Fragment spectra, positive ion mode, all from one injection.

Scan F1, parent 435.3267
{"mzs": [435.326, 95.086, 177.164, 175.148, 133.101, 121.101, 163.148, 389.321, 119.086, 107.085, 149.133, 201.164, 189.164, 161.133, 215.180, 109.101, 81.070, 213.164, 93.070, 153.055, 159.117, 299.201, 147.117, 173.133, 135.117, 253.195, 145.101, 199.148], "intensities": [100, 26, 25, 25, 24, 23, 20, 19, 19, 17, 17, 16, 16, 15, 14, 14, 13, 13, 13, 13, 12, 12, 11, 11, 11, 10, 10, 10], "label": ["C30H43O2+ precursor", "C7H11+", "C13H21+", "C13H19+", "", "", "C12H19+", "C29H41+", "C9H11+", "C8H11+", "C11H17+", "C15H21+", "C14H21+", "", "C16H23+", "C8H13+", "C6H9+", "C16H21+", "C7H9+", "", "", "C20H27O2+", "", "C13H17+", "", "C19H25+", "", "C15H19+"]}
Annotation?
Composition C30H43O2+; not identified further. tR 7.8 min.

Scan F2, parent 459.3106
{"mzs": [315.232, 149.133, 69.070, 95.086, 121.101, 107.085, 109.101, 135.117, 123.117, 81.070, 147.117, 133.101, 93.070, 125.096, 83.086, 423.365, 119.086, 57.070, 441.373, 161.133, 163.148, 203.180, 127.112, 191.106, 125.132, 189.164, 173.096, 145.101], "intensities": [100, 75, 67, 51, 50, 42, 41, 41, 37, 36, 30, 29, 29, 28, 25, 22, 21, 20, 19, 19, 19, 17, 17, 17, 16, 15, 14, 14], "label": ["C21H31O2+", "C11H17+", "C5H9+", "C7H11+", "", "C8H11+", "C8H13+", "", "", "C6H9+", "", "", "C7H9+", "C8H13O+", "C6H11+", "", "C9H11+", "C4H9+", "", "", "C12H19+", "C15H23+", "C8H15O+", "C12H15O2+", "C9H17+", "C14H21+", "C12H13O+", ""]}
Annotation?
Composition C28H43O5+; not identified further. tR 7.8 min.

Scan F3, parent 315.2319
{"mzs": [315.232, 69.070, 149.132, 107.085, 93.070, 83.086, 95.086, 121.101, 57.070, 81.070, 145.101, 109.101, 55.055, 191.107, 119.086, 135.117, 147.117, 105.070, 199.148, 133.101, 157.101, 173.096, 159.117, 131.086, 163.148, 143.086, 185.133, 67.055], "intensities": [100, 58, 25, 18, 18, 15, 14, 12, 12, 11, 8, 7, 6, 6, 6, 6, 6, 6, 5, 5, 5, 5, 5, 5, 5, 4, 4, 4], "label": ["C21H31O2+ precursor", "C5H9+", "C11H17+", "C8H11+", "C7H9+", "C6H11+", "C7H11+", "", "C4H9+", "C6H9+", "", "C8H13+", "C4H7+", "C12H15O2+", "C9H11+", "", "", "C8H9+", "C15H19+", "", "C12H13+", "C12H13O+", "", "", "C12H19+", "C11H11+", "C14H17+", "C5H7+"]}
Which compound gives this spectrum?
Composition C21H31O2+; not identified further. tR 7.8 min.

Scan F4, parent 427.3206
{"mzs": [81.070, 69.070, 95.086, 83.086, 427.315, 409.306, 109.101, 107.086, 57.070, 285.185, 121.101, 159.117, 123.117, 177.128, 119.086, 145.101, 93.070, 55.055, 147.117, 135.117, 161.133, 105.070, 133.101, 79.054, 97.101, 157.101, 67.055, 185.132], "intensities": [100, 31, 11, 11, 11, 9, 8, 8, 8, 7, 5, 5, 5, 4, 4, 4, 4, 4, 4, 4, 4, 3, 3, 3, 3, 3, 3, 3], "label": ["C6H9+", "C5H9+", "C7H11+", "C6H11+", "", "", "C8H13+", "C8H11+", "C4H9+", "C19H25O2+", "", "", "", "", "", "", "", "", "", "", "", "", "", "", "", "", "", ""]}
What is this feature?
Composition C28H43O3+; not identified further. tR 7.9 min.
Chance of each structure for C28H42O3 [M+H]+: 5,8-Epidioxyergosta-6,9(11),22-trien-3-ol, CC(C)C(C)C=CC(C)C1CCC2C34C=CC5(CC(O)CCC5(C)C3=CCC12C)OO4: 16% | none of these: 84%

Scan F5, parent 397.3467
{"mzs": [379.336, 397.347, 213.164, 159.117, 95.086, 211.148, 157.101, 185.132, 197.132, 81.070, 199.148, 225.163, 239.179, 83.086, 97.101, 109.101, 145.101, 69.070, 71.086, 253.195, 57.070, 183.116, 107.085, 171.117, 121.101, 133.101, 119.086, 295.242], "intensities": [100, 90, 37, 36, 35, 35, 32, 29, 29, 29, 28, 27, 27, 26, 25, 24, 24, 22, 22, 20, 19, 18, 18, 17, 17, 16, 14, 14], "label": ["C28H43+", "C28H45O+ precursor", "C16H21+", "", "C7H11+", "C16H19+", "C12H13+", "C14H17+", "C15H17+", "C6H9+", "C15H19+", "C17H21+", "C18H23+", "C6H11+", "C7H13+", "C8H13+", "", "C5H9+", "C5H11+", "C19H25+", "C4H9+", "C14H15+", "C8H11+", "C13H15+", "", "", "C9H11+", "C22H31+"]}
Identity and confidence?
Composition C28H45O+; not identified further. Likely class: Steroids and steroid derivatives. tR 7.9 min.
Chance of each structure: CC(C)=C(C)CCC(C)C1CCC2C3=CC=C4CC(O)CCC4(C)C3CCC21C as [M+H]+: 17% | CC(CCC(C)C(C)(C)O)C1CCC2C3=CC=C4CC(O)CCC4(C)C3CCC21C as [M+H-H2O]+: 9% | none of these: 74%

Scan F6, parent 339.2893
{"mzs": [339.290, 69.070, 95.086, 83.086, 81.070, 93.070, 97.101, 109.101, 57.070, 121.101, 135.117, 57.034, 107.085, 55.055, 149.133, 67.055, 123.117, 71.086, 111.117, 119.086, 79.055, 265.254, 133.101, 321.219, 159.117, 187.148, 97.065, 189.164], "intensities": [100, 52, 49, 44, 41, 32, 31, 29, 25, 24, 23, 22, 22, 21, 17, 17, 16, 14, 12, 11, 10, 8, 8, 7, 7, 6, 6, 6], "label": ["C21H39O3+ precursor", "C5H9+", "C7H11+", "C6H11+", "C6H9+", "C7H9+", "C7H13+", "C8H13+", "C4H9+", "", "", "C3H5O+", "C8H11+", "C4H7+", "C11H17+", "C5H7+", "", "C5H11+", "C8H15+", "C9H11+", "C6H7+", "", "", "", "", "", "C6H9O+", ""]}
Identity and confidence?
Likely formula C21H40O4 ([M+H-H2O]+, ion C21H39O3+). tR 7.9 min.

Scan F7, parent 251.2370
{"mzs": [251.237, 153.127, 69.070, 95.086, 83.086, 81.070, 55.018, 135.117, 109.101, 67.055, 93.070, 107.086, 97.101, 121.101, 55.055, 79.054, 169.159, 83.049, 57.070, 97.065, 71.086, 149.132, 71.049, 123.117, 57.034, 233.227, 145.101, 187.148], "intensities": [100, 76, 73, 54, 46, 40, 32, 30, 29, 26, 26, 25, 22, 21, 19, 16, 16, 13, 13, 12, 10, 9, 9, 9, 8, 8, 8, 7], "label": ["C17H31O+ precursor", "C10H17O+", "C5H9+", "C7H11+", "C6H11+", "C6H9+", "C3H3O+", "", "C8H13+", "C5H7+", "C7H9+", "C8H11+", "C7H13+", "", "C4H7+", "C6H7+", "C11H21O+", "C5H7O+", "C4H9+", "C6H9O+", "C5H11+", "C11H17+", "C4H7O+", "", "C3H5O+", "C17H29+", "", ""]}
What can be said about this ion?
Composition C17H31O+; not identified further. Likely class: Organooxygen compounds. tR 7.9 min.

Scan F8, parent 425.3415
{"mzs": [425.340, 205.159, 287.200, 165.091, 95.086, 83.086, 109.101, 81.070, 121.101, 107.086, 187.148, 149.133, 69.070, 163.148, 407.329, 119.086, 135.117, 147.117, 175.112, 133.101, 161.133, 123.117, 177.164, 159.117, 175.148, 57.070, 189.164, 145.101], "intensities": [100, 89, 70, 52, 52, 51, 50, 37, 35, 34, 32, 31, 30, 26, 25, 25, 24, 24, 24, 23, 22, 21, 19, 19, 18, 17, 16, 16], "label": ["C29H45O2+ precursor", "C14H21O+", "C19H27O2+", "C10H13O2+", "C7H11+", "C6H11+", "C8H13+", "C6H9+", "", "C8H11+", "C14H19+", "C11H17+", "C5H9+", "C12H19+", "C29H43O+", "C9H11+", "", "", "C12H15O+", "", "", "", "C13H21+", "", "C13H19+", "C4H9+", "C14H21+", ""]}
Which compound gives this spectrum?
Likely formula C29H44O2 ([M+H]+, ion C29H45O2+). tR 7.9 min.
Chance of each structure for C29H44O2 [M+H]+: CC1(C)CCCC2(C)C1CCC1(C)C2C(=O)C=C2C3CC(C=O)CCC3(C)CCC21C: 36% | CC1(C)CCC2(C)CCC3C(=CC(=O)C4C3(C)CCC3C(C)(C)C(=O)CCC34C)C2C1: 13% | none of these: 51%

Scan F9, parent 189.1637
{"mzs": [189.164, 133.101, 119.086, 147.117, 95.086, 105.070, 107.086, 81.070, 121.101, 161.132, 91.054, 109.101, 93.070, 69.070, 55.055, 145.101, 160.125, 83.086, 131.085, 79.054, 67.055, 57.070, 146.109, 117.070, 174.140], "intensities": [100, 67, 44, 37, 30, 29, 18, 18, 17, 13, 8, 8, 8, 6, 4, 3, 3, 3, 3, 2, 2, 2, 2, 1, 1], "label": ["C14H21+ precursor", "", "C9H11+", "", "C7H11+", "C8H9+", "C8H11+", "C6H9+", "", "", "C7H7+", "C8H13+", "C7H9+", "C5H9+", "C4H7+", "", "", "C6H11+", "", "", "", "", "", "", ""]}
Annotation?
Composition C14H21+; not identified further. tR 8.0 min.

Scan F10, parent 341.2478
{"mzs": [107.086, 121.101, 341.248, 295.242, 95.086, 187.148, 109.101, 175.148, 119.086, 93.070, 173.132, 161.132, 135.117, 201.164, 147.117, 133.101, 185.133, 159.117, 105.070, 145.101, 199.148, 81.070, 131.085, 189.163, 239.180, 171.117, 123.117, 79.054], "intensities": [100, 56, 39, 35, 33, 28, 18, 16, 15, 13, 11, 10, 9, 9, 8, 8, 8, 8, 8, 7, 6, 6, 6, 5, 5, 4, 4, 4], "label": ["C8H11+", "", "C23H33O2+ precursor", "C22H31+", "C7H11+", "C14H19+", "C8H13+", "C13H19+", "C9H11+", "C7H9+", "C13H17+", "", "", "C15H21+", "", "", "C14H17+", "", "C8H9+", "", "C15H19+", "C6H9+", "", "C14H21+", "C18H23+", "C13H15+", "", "C6H7+"]}
Annotation?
Composition C23H33O2+; not identified further. tR 8.0 min.

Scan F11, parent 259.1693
{"mzs": [213.164, 259.169, 231.174, 145.101, 171.117, 185.132, 157.101, 119.085, 105.070, 95.086, 177.091, 159.116, 241.195, 143.086, 173.133, 131.086, 133.102, 93.070, 121.101, 81.070, 147.117, 107.085, 161.132, 175.148, 67.055, 201.163, 199.148, 161.096], "intensities": [100, 62, 16, 13, 12, 10, 9, 9, 8, 7, 7, 7, 7, 7, 7, 6, 6, 6, 6, 6, 5, 5, 5, 5, 4, 4, 4, 3], "label": ["C16H21+", "C17H23O2+ precursor", "C16H23O+", "", "C13H15+", "C14H17+", "C12H13+", "C9H11+", "C8H9+", "C7H11+", "C11H13O2+", "", "", "C11H11+", "C13H17+", "", "", "C7H9+", "", "C6H9+", "", "C8H11+", "", "C13H19+", "C5H7+", "", "", ""]}
Identity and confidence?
Composition C17H23O2+; not identified further. tR 8.0 min.

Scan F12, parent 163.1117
{"mzs": [163.112, 107.086, 121.101, 93.070, 119.086, 81.070, 135.117, 69.070, 95.086, 145.101, 79.054, 91.054, 105.070, 121.065, 55.018, 117.070, 83.086, 105.034, 55.055, 148.088, 67.055, 135.080, 109.065, 133.064], "intensities": [100, 36, 17, 15, 8, 7, 7, 7, 6, 5, 4, 2, 2, 2, 1, 1, 1, 1, 1, 1, 1, 1, 1, 1], "label": ["C11H15O+ precursor", "C8H11+", "", "C7H9+", "C9H11+", "C6H9+", "", "C5H9+", "C7H11+", "", "C6H7+", "C7H7+", "C8H9+", "C8H9O+", "", "", "", "", "", "", "", "", "", ""]}
Annotation?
Composition C11H15O+; not identified further. tR 8.0 min.

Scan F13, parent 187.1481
{"mzs": [187.148, 145.101, 159.117, 131.085, 172.124, 119.085, 109.101, 158.109, 105.070, 117.070, 67.055, 81.070, 95.086, 143.086, 157.101, 133.101, 144.094, 91.054, 173.118, 93.069, 57.070, 169.102, 185.131, 153.112], "intensities": [100, 59, 13, 12, 8, 5, 5, 3, 3, 3, 3, 3, 3, 2, 2, 1, 1, 1, 1, 1, 1, 1, 1, 1], "label": ["C14H19+ precursor", "", "", "", "C13H16+•", "C9H11+", "C8H13+", "", "C8H9+", "C9H9+", "C5H7+", "C6H9+", "C7H11+", "", "", "", "", "", "", "", "", "", "", ""]}
Identity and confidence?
Composition C14H19+; not identified further. tR 8.1 min.

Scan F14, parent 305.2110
{"mzs": [95.086, 305.211, 161.096, 133.101, 273.185, 81.070, 121.065, 83.086, 93.070, 107.085, 171.117, 79.054, 111.080, 67.055, 105.070, 107.049, 55.055, 95.049, 119.086, 91.054, 121.101, 149.096, 145.101, 159.117, 131.086, 133.065, 177.128, 189.112], "intensities": [100, 86, 81, 60, 48, 48, 42, 39, 36, 33, 32, 28, 27, 27, 27, 26, 25, 24, 24, 24, 22, 21, 21, 20, 20, 19, 19, 19], "label": ["C7H11+", "C19H29O3+ precursor", "C11H13O+", "", "C18H25O2+", "C6H9+", "C8H9O+", "C6H11+", "C7H9+", "C8H11+", "C13H15+", "C6H7+", "C7H11O+", "C5H7+", "C8H9+", "C7H7O+", "C4H7+", "C6H7O+", "C9H11+", "C7H7+", "", "C10H13O+", "", "", "", "C9H9O+", "C12H17O+", ""]}
Best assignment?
Composition C19H29O3+; not identified further. tR 8.1 min.
Chance of each structure for C19H28O3 [M+H]+: CCC=CC=C1C(=O)C=CC1CCCCCCCC(=O)OC: 19% | none of these: 81%

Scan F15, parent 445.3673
{"mzs": [165.091, 69.070, 427.357, 83.086, 205.122, 95.086, 81.070, 97.101, 191.107, 57.070, 109.101, 149.096, 163.112, 203.106, 177.091, 55.055, 71.086, 175.111, 123.117, 111.117, 219.138, 107.086, 121.101, 149.133, 231.138, 173.096, 159.117, 133.101], "intensities": [100, 22, 17, 15, 14, 12, 12, 10, 10, 10, 9, 9, 7, 7, 7, 7, 6, 5, 5, 5, 4, 4, 4, 4, 4, 4, 3, 3], "label": ["C10H13O2+", "C5H9+", "C29H47O2+", "C6H11+", "C13H17O2+", "C7H11+", "C6H9+", "C7H13+", "C12H15O2+", "C4H9+", "C8H13+", "C10H13O+", "C11H15O+", "C13H15O2+", "C11H13O2+", "C4H7+", "C5H11+", "C12H15O+", "", "C8H15+", "C14H19O2+", "C8H11+", "", "", "", "", "", ""]}
Annotation?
Composition C29H49O3+; not identified further. Likely class: Prenol lipids. tR 8.1 min.

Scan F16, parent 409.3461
{"mzs": [409.347, 69.070, 95.085, 203.180, 81.070, 109.101, 107.085, 187.148, 189.164, 83.086, 121.101, 133.101, 149.132, 163.148, 177.164, 135.117, 147.117, 123.117, 119.085, 175.148, 135.080, 93.070, 161.132, 145.101, 105.070, 159.117, 205.159, 57.070], "intensities": [100, 79, 74, 64, 47, 45, 44, 43, 42, 41, 38, 37, 34, 32, 31, 29, 28, 26, 25, 25, 24, 24, 23, 21, 20, 20, 20, 20], "label": ["C29H45O+ precursor", "C5H9+", "C7H11+", "C15H23+", "C6H9+", "C8H13+", "C8H11+", "C14H19+", "C14H21+", "C6H11+", "", "", "C11H17+", "C12H19+", "C13H21+", "", "", "", "C9H11+", "C13H19+", "C9H11O+", "C7H9+", "", "", "C8H9+", "", "C14H21O+", "C4H9+"]}
What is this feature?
Composition C29H45O+; not identified further. tR 8.1 min.

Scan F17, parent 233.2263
{"mzs": [121.101, 233.226, 135.117, 95.086, 81.070, 67.055, 93.070, 149.132, 107.086, 109.101, 79.054, 151.148, 69.070, 215.179, 137.132, 163.148, 83.086, 123.116, 147.117, 145.101, 119.085, 173.132, 159.117, 177.163, 191.179, 165.164, 131.086, 57.070], "intensities": [100, 96, 85, 61, 58, 41, 39, 28, 28, 23, 20, 15, 14, 13, 10, 10, 10, 9, 8, 8, 7, 7, 7, 7, 6, 6, 6, 6], "label": ["", "C17H29+ precursor", "", "C7H11+", "C6H9+", "C5H7+", "C7H9+", "C11H17+", "C8H11+", "C8H13+", "C6H7+", "C11H19+", "C5H9+", "", "C10H17+", "C12H19+", "C6H11+", "", "", "", "C9H11+", "", "", "C13H21+", "C14H23+", "C12H21+", "", "C4H9+"]}
Annotation?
Composition C17H29+; not identified further. tR 8.2 min.

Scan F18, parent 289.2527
{"mzs": [289.252, 95.086, 81.070, 109.101, 107.086, 271.242, 121.101, 135.117, 123.117, 149.133, 93.070, 163.148, 161.133, 119.086, 147.117, 69.070, 133.101, 105.070, 215.179, 201.164, 159.117, 175.148, 145.101, 177.164, 173.133, 83.086, 187.149, 67.055], "intensities": [100, 38, 33, 33, 30, 27, 26, 21, 19, 17, 15, 15, 15, 15, 14, 14, 13, 11, 10, 10, 10, 9, 9, 7, 7, 7, 7, 7], "label": ["C20H33O+ precursor", "C7H11+", "C6H9+", "C8H13+", "C8H11+", "C20H31+", "", "", "", "C11H17+", "C7H9+", "C12H19+", "", "C9H11+", "", "C5H9+", "", "C8H9+", "C16H23+", "C15H21+", "", "C13H19+", "", "C13H21+", "C13H17+", "C6H11+", "C14H19+", "C5H7+"]}
Identity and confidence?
Composition C20H33O+; not identified further. tR 8.2 min.

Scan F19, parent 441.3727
{"mzs": [109.101, 95.086, 441.377, 121.101, 123.117, 107.085, 81.070, 135.117, 191.179, 119.086, 149.133, 133.101, 161.132, 147.117, 137.132, 69.070, 189.164, 175.148, 217.195, 163.148, 423.365, 93.070, 173.133, 159.117, 177.164, 201.164, 405.351, 203.179], "intensities": [100, 99, 82, 73, 58, 52, 52, 49, 42, 40, 38, 37, 35, 32, 32, 30, 30, 29, 28, 28, 25, 24, 23, 22, 20, 19, 19, 19], "label": ["C8H13+", "C7H11+", "C30H49O2+ precursor", "", "", "C8H11+", "C6H9+", "", "C14H23+", "C9H11+", "C11H17+", "", "", "", "C10H17+", "C5H9+", "C14H21+", "C13H19+", "C16H25+", "C12H19+", "", "C7H9+", "C13H17+", "", "C13H21+", "C15H21+", "C30H45+", "C15H23+"]}
What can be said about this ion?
22-Hydoxy-2-hopen-1-one, C30H48O2, [M+H]+, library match (level 2). SMILES CC(C)(O)C1CCC2(C)C1CCC1(C)C2CCC2C3(C)C(=O)C=CC(C)(C)C3CCC21C. tR 8.2 min.

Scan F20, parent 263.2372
{"mzs": [263.237, 245.226, 95.086, 81.070, 109.101, 67.055, 133.101, 121.101, 147.117, 119.086, 107.086, 161.132, 123.117, 93.070, 135.117, 57.070, 105.070, 149.132, 163.148, 175.148, 83.086, 69.070, 91.054, 71.086, 79.054, 189.164, 137.132, 97.101], "intensities": [100, 67, 48, 48, 35, 29, 25, 23, 19, 18, 17, 17, 17, 16, 16, 15, 15, 14, 13, 12, 11, 11, 11, 10, 8, 8, 7, 7], "label": ["C18H31O+ precursor", "C18H29+", "C7H11+", "C6H9+", "C8H13+", "C5H7+", "", "", "", "C9H11+", "C8H11+", "", "", "C7H9+", "", "C4H9+", "C8H9+", "C11H17+", "C12H19+", "C13H19+", "C6H11+", "C5H9+", "C7H7+", "C5H11+", "C6H7+", "C14H21+", "C10H17+", "C7H13+"]}
Identity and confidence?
Composition C18H31O+; not identified further. Likely class: Fatty Acyls. tR 8.3 min.

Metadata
Source given for the study: environmental samples
MS platform: Q Exactive
Preparation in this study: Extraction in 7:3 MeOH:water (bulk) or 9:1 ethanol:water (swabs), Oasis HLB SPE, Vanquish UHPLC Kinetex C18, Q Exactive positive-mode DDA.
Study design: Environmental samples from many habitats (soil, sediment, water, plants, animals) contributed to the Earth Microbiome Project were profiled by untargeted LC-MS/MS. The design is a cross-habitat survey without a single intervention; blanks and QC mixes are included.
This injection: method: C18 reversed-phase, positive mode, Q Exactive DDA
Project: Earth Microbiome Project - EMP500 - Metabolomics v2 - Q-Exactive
